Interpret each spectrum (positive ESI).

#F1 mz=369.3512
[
67.053/32 (C5H7+)
69.070/45 (C5H9+)
81.070/18 (C6H9+)
83.085/15 (C6H11+)
95.086/41 (C7H11+)
97.102/13 (C7H13+)
109.101/15 (C8H13+)
119.009/19
119.083/12
123.116/33 (C9H15+)
133.099/12
135.080/12
135.116/21 (C10H15+)
147.117/60 (C11H15+)
155.025/15
161.130/54
163.145/14
167.062/14
179.180/12 (C13H23+)
187.147/24 (C14H19+)
257.219/13
259.239/13
287.272/11 (C21H35+ (C6H10 lost))
295.820/14
313.282/15
337.110/15
351.141/17
369.349/100 (C27H45+ (precursor))
]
Composition C27H45+; not identified further.
Chance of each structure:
Cholestan-3-One, CC(C)CCCC(C)C1CCC2C3CCC4CC(=O)CCC4(C)C3CCC12C as [M+H-H2O]+ (0.07)
9,10-seco-5,7,10(19)-cholestatriene, C=C1CCCCC1=CC=C1CCCC2(C)C1CCC2C(C)CCCC(C)C as [M+H]+ (0.05)
CC(C)CCCC(C)C1CCC2C3C(CCC12C)C1(C)CCC=CC12CC32 as [M+H]+ (0.05)
Cholesterol, CC(C)CCCC(C)C1CCC2C3CC=C4CC(O)CCC4(C)C3CCC12C as [M+H-H2O]+ (0.04)
not listed (0.79)

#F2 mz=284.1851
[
60.081/6 (C3H10N+)
85.028/100 (C4H5O2+)
86.033/2
95.085/13 (C7H11+)
115.991/2
119.084/5
123.082/5
162.877/3
163.073/3
205.087/9
220.875/8
225.111/30 (C12H17O4+ (C3H9N lost))
284.183/18 (C15H26NO4+ (precursor))
]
Fragments are those of a acylcarnitine. Mass fits CAR 8:2, C15H25NO4, as [M+H]+.

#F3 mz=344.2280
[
45.034/81 (C2H5O+)
87.044/3
89.060/100 (C4H9O2+)
133.086/62 (C6H13O3+)
177.112/10 (C8H17O4+)
327.201/4 (C14H31O8+ (NH3 lost))
]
heptaethylene glycol, OCCOCCOCCOCCOCCOCCOCCO; C14H30O8, [M+NH4]+. No standard was run.
Chance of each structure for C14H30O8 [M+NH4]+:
heptaethylene glycol, OCCOCCOCCOCCOCCOCCOCCO (0.96)
not listed (0.04)

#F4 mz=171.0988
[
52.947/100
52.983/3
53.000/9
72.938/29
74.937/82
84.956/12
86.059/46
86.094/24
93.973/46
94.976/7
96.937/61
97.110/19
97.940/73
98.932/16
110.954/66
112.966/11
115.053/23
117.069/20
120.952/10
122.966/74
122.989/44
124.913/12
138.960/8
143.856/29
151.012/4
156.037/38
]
No annotation.

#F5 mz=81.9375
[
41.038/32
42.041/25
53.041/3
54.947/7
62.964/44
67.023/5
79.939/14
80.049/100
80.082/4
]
Unassigned.

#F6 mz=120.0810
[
51.023/4
55.934/5
65.039/2
74.928/3
77.039/40 (C6H5+ (C2H5N lost))
79.054/7 (C6H7+ (C2H3N lost))
91.054/20 (C7H7+ (CH3N lost))
93.069/15 (C7H9+ (HCN lost))
103.054/100 (C8H7+ (NH3 lost))
120.080/38 (C8H10N+ (precursor))
]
Composition C8H10N+; not identified further.

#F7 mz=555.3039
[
70.065/3 (C4H8N+)
112.087/3 (C5H10N3+)
157.109/2 (C6H13N4O+)
237.135/1
371.209/3
399.200/1
407.249/1
408.232/4
509.291/1
510.282/3 (C26H36N7O4+ (CH3NO lost))
527.307/40 (C26H39N8O4+ (CO lost))
528.311/8
555.302/100 (C27H39N8O5+ (precursor))
]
C27H39N8O5+; most likely C27H38N8O5 as [M+H]+. No structure assigned.
Chance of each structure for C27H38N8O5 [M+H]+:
N=C(N)NCCCC1NC(=O)C(Cc2ccccc2)NC(=O)CNC(=O)C2CCCN2C(=O)C2CCCN2C1=O (in silico) (0.07)
N=C(N)NCCCC1NC(=O)C2CCCN2C(=O)C(Cc2ccccc2)NC(=O)CNC(=O)C2CCCN2C1=O (in silico) (0.05)
N=C(N)NCCCC1NC(=O)C2CCCN2C(=O)CNC(=O)C2CCCN2C(=O)C(Cc2ccccc2)NC1=O (in silico) (0.03)
not listed (0.85)

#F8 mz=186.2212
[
41.039/15 (C3H5+)
44.050/14 (C2H6N+)
55.055/14
57.070/25 (C4H9+)
57.935/6
67.935/8
70.065/12
74.097/12 (C4H12N+)
82.961/9
84.960/11
97.930/9
98.940/12
108.042/16
110.969/6
113.021/7
113.073/13
116.964/8
118.065/14
124.964/6
127.959/7
128.061/7
130.159/95 (C8H20N+ (C4H8 lost))
137.980/6
140.003/6
140.142/7
143.070/5
168.081/8
186.221/100 (C12H28N+ (precursor))
]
Composition C12H28N+; not identified further. Class: Organonitrogen compounds.

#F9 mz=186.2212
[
41.039/68 (C3H5+)
44.021/4
51.941/6
55.055/29 (C4H7+)
57.032/4
57.070/17 (C4H9+)
67.935/12
70.065/14
72.937/11
74.097/26 (C4H12N+)
84.077/5
86.953/8
96.938/12
106.950/4
110.904/6
113.964/17
128.145/28
130.159/74 (C8H20N+ (C4H8 lost))
140.147/8
140.914/7
140.959/6
142.068/3
143.016/8
143.075/12
154.072/7
168.079/18
168.949/12
186.220/100 (C12H28N+ (precursor))
]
Composition C12H28N+; not identified further. Class: Organonitrogen compounds.

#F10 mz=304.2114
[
55.054/2
60.081/11 (C3H10N+)
83.086/2
85.028/100 (C4H5O2+)
97.100/2
103.038/6 (C4H7O3+)
125.096/7 (C8H13O+)
143.106/2
144.103/3
145.049/11 (C6H9O4+)
227.127/2
304.211/20 (C15H30NO5+ (precursor))
]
CAR 8:0;O, C15H29NO5, [M+H]+; acylcarnitine by its class-specific fragments. Only the carbons, unsaturation and extra oxygens of the chain are known.

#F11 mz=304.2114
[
60.081/15 (C3H10N+)
83.086/3
85.029/100 (C4H5O2+)
97.101/5 (C7H13+)
103.039/5 (C4H7O3+)
125.096/5 (C8H13O+)
144.102/4
145.049/13 (C6H9O4+)
227.127/4 (C12H19O4+ (C3H11NO lost))
245.137/3
304.211/23 (C15H30NO5+ (precursor))
]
Lipid: CAR 8:0;O (C15H29NO5, [M+H]+). Only the carbons, unsaturation and extra oxygens of the chain are known.

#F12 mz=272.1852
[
51.940/5
55.054/6 (C4H7+)
55.934/9
67.933/2
83.085/4
85.028/100 (C4H5O2+)
111.081/14 (C7H11O+)
113.023/4 (C5H5O3+)
113.940/6
120.079/9
120.956/3
129.089/17
131.033/6 (C5H7O4+)
135.866/2
137.888/2
142.156/3
164.873/39
166.883/2
168.866/5
184.865/6
188.051/5
195.861/5
208.922/3
209.868/6
213.111/12 (C11H17O4+ (C3H9N lost))
228.901/4
244.823/7
272.189/5
]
Composition C14H26NO4+; not identified further. Class: Fatty Acyls.

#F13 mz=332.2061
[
45.058/7
55.018/11 (C3H3O+)
60.080/25 (C3H10N+)
69.032/8
70.064/7
71.087/8
84.077/5
85.028/84 (C4H5O2+)
97.099/8
107.085/9 (C8H11+)
110.072/6
125.096/22 (C8H13O+)
134.096/6 (C9H12N+)
135.077/8
145.049/7 (C6H9O4+)
153.090/19 (C9H13O2+)
171.101/100 (C9H15O3+)
172.103/8
192.009/6
211.988/5
227.122/5
229.842/6
246.016/5
251.034/6
255.121/41 (C13H19O5+ (C3H11NO lost))
260.033/5
303.974/7
332.203/84 (C16H30NO6+ (precursor))
]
[M+H]+ of CAR 9:1;O2, C16H29NO6 (rule-based lipid annotation). The places of the oxygens and of any double bond are not determined.

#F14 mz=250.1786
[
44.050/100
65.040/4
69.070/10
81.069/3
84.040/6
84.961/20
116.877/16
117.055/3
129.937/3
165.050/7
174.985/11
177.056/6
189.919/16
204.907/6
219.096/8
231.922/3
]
Not annotated.

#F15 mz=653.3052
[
110.070/8
159.092/2 (C10H11N2+)
166.060/11
207.159/3 (C10H23O4+)
234.124/8 (C14H18O3+•)
251.149/37
252.149/2
293.159/3
296.152/3
316.127/4
324.143/6 (C16H22NO6+)
385.151/4 (C20H17N8O+)
386.133/5 (C19H20N3O6+)
403.160/15
404.169/2 (C21H26NO7+)
437.229/16
453.186/2 (C22H25N6O5+)
467.224/4 (C20H31N6O7+)
522.208/5 (C25H28N7O6+)
540.218/5 (C25H30N7O7+)
566.268/7 (C28H36N7O6+ (C3H5NO2 lost))
567.265/2 (C27H35N8O6+ (C4H6O2 lost))
568.212/5 (C26H30N7O8+ (C5H11N lost))
607.294/2
625.308/11 (C30H41N8O7+ (CO lost))
635.291/47 (C31H39N8O7+ (H2O lost))
636.298/8 (C31H40N8O7+•)
653.301/100 (C31H41N8O8+ (precursor))
]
C31H41N8O8+; most likely C31H40N8O8 as [M+H]+. No structure assigned. Class: Carboxylic acids and derivatives.
Chance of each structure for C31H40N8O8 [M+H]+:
CCC(C)C1NC(=O)C(Cc2cnc[nH]2)NC(=O)C(Cc2c[nH]c3ccccc23)NC(=O)C(CCC(=O)O)NC(=O)C(CO)NC1=O (in silico) (0.11)
CC(C)CC1NC(=O)C(Cc2cnc[nH]2)NC(=O)C(Cc2c[nH]c3ccccc23)NC(=O)C(CCC(=O)O)NC(=O)C(CO)NC1=O (in silico) (0.05)
not listed (0.84)

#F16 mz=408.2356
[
70.066/11 (C4H8N+)
98.059/3
112.087/2
115.088/2
120.081/2
124.085/2
126.056/2
157.108/17 (C6H13N4O+)
167.119/3
169.106/3
194.128/2
195.114/7
209.139/2
224.140/4 (C11H18N3O2+)
237.136/5
252.131/6
254.159/5
291.176/2
321.192/3
323.220/3
333.201/2
351.212/5 (C16H27N6O3+ (C2H3NO lost))
363.212/7 (C17H27N6O3+ (CH3NO lost))
380.239/68 (C17H30N7O3+ (CO lost))
381.242/6
390.227/2
391.211/3
408.234/100 (C18H30N7O4+ (precursor))
]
C18H30N7O4+; most likely C18H29N7O4 as [M+H]+. No structure assigned. Class: Carboxylic acids and derivatives.
Chance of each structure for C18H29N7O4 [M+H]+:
N=C(N)NCCCC1NC(=O)C2CCCN2C(=O)C2CCCN2C(=O)CNC1=O (in silico) (0.14)
N=C(N)NCCCC1NC(=O)CNC(=O)C2CCCN2C(=O)C2CCCN2C1=O (in silico) (0.05)
not listed (0.81)

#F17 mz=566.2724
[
86.096/4
110.071/16 (C5H8N3+)
166.061/27 (C7H8N3O2+)
207.158/4
223.154/12
234.123/19 (C12H16N3O2+)
251.149/100
252.153/8
268.177/4
288.132/3
290.156/3
299.102/5 (C16H15N2O4+)
306.121/2
316.129/8
324.141/6 (C12H18N7O4+)
334.188/2
419.217/2
435.173/7
437.227/61
438.230/7
449.210/5
453.187/16 (C22H25N6O5+)
463.170/5 (C23H23N6O5+)
481.181/30 (C23H25N6O6+ (C5H11N lost))
482.184/4
538.275/17 (C27H36N7O5+ (CO lost))
539.278/5
566.270/93 (C28H36N7O6+ (precursor))
]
C28H36N7O6+; most likely C28H35N7O6 as [M+H]+. No structure assigned. Class: Carboxylic acids and derivatives.

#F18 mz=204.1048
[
55.055/42 (C4H7+)
57.070/27 (C4H9+)
57.934/17
58.996/100 (C2H3S+)
61.010/9 (C2H5S+)
62.004/7
68.050/7 (C4H6N+)
76.021/33 (C2H6NS+)
81.070/90 (C6H9+)
83.086/40 (C6H11+)
85.011/20 (C4H5S+)
86.990/52 (C3H3OS+)
87.025/7
88.039/20 (C3H6NO2+)
89.003/7
100.111/53 (C6H14N+)
103.051/7
104.999/15 (C3H5O2S+ (C6H13N lost))
107.084/10
112.111/16 (C7H14N+ (C2H4O2S lost))
115.056/7
116.052/14 (C5H10NS+ (C4H8O2 lost))
143.859/48
153.866/23
157.991/21
158.098/8
185.859/7
187.076/9
]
C9H18NO2S+; most likely C9H17NO2S as [M+H]+. No structure assigned. Class: Carboxylic acids and derivatives.
Chance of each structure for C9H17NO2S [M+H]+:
2-pentyl-1,3-thiazolidine-4-carboxylic acid, CCCCCC1NC(C(=O)O)CS1 (0.27)
2-pentan-2-yl-1,3-thiazolidine-4-carboxylic acid, CCCC(C)C1NC(C(=O)O)CS1 (0.12)
CC(C)CCC1NC(C(=O)O)CS1 (in silico) (0.04)
CCC(C)CC1NC(C(=O)O)CS1 (in silico) (0.03)
not listed (0.54)

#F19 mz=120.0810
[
42.034/4
55.934/3
77.038/57 (C6H5+ (C2H5N lost))
79.054/2
91.054/14 (C7H7+ (CH3N lost))
92.059/2
93.070/13 (C7H9+ (HCN lost))
102.046/3
103.054/100 (C8H7+ (NH3 lost))
118.065/2
120.081/44 (C8H10N+ (precursor))
]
Composition C8H10N+; not identified further.

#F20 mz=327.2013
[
45.034/100 (C2H5O+)
87.044/2
89.060/88 (C4H9O2+)
133.086/24 (C6H13O3+)
177.112/4
]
heptaethylene glycol, OCCOCCOCCOCCOCCOCCOCCO; C14H30O8, [M+H]+. No standard was run. Class: Organooxygen compounds.
Chance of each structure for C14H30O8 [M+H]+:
heptaethylene glycol, OCCOCCOCCOCCOCCOCCOCCO (0.92)
not listed (0.08)

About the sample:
Sample origin: Homo sapiens
Mass spectrometer: 6545 Q-TOF LC/MS
Title: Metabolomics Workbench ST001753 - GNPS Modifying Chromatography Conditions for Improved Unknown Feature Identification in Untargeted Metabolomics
